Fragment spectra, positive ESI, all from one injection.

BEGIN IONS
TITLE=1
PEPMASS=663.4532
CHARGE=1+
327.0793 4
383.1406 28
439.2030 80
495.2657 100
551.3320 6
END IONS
No confident match or formula. Elutes at 23.0 min.

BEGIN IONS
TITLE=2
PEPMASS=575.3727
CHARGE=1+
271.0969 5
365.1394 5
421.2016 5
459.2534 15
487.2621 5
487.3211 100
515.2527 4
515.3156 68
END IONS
No annotation. Elutes at 22.0 min.

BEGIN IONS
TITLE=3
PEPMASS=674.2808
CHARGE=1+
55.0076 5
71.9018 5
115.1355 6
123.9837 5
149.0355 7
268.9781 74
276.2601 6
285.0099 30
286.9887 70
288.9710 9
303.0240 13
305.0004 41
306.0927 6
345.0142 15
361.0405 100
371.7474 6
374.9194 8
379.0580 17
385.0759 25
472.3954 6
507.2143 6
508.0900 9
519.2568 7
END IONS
Not annotated. Elutes at 23.1 min.

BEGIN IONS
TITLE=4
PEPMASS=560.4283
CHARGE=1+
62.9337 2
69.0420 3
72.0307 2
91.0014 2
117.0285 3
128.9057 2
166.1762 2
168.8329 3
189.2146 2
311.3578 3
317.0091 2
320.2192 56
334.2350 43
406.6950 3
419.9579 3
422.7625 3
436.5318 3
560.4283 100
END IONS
No confident match or formula. Elutes at 23.3 min.

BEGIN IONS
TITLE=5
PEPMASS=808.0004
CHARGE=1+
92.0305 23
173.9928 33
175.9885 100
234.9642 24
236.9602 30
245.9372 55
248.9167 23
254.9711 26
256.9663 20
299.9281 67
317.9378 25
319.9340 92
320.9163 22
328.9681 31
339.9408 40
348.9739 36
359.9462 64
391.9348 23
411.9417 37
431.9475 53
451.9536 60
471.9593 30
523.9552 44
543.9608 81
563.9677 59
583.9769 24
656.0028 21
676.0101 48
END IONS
Unknown. Elutes at 22.4 min.

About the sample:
Source given for the study: environmental samples
Acquired on: Q Exactive
Preparation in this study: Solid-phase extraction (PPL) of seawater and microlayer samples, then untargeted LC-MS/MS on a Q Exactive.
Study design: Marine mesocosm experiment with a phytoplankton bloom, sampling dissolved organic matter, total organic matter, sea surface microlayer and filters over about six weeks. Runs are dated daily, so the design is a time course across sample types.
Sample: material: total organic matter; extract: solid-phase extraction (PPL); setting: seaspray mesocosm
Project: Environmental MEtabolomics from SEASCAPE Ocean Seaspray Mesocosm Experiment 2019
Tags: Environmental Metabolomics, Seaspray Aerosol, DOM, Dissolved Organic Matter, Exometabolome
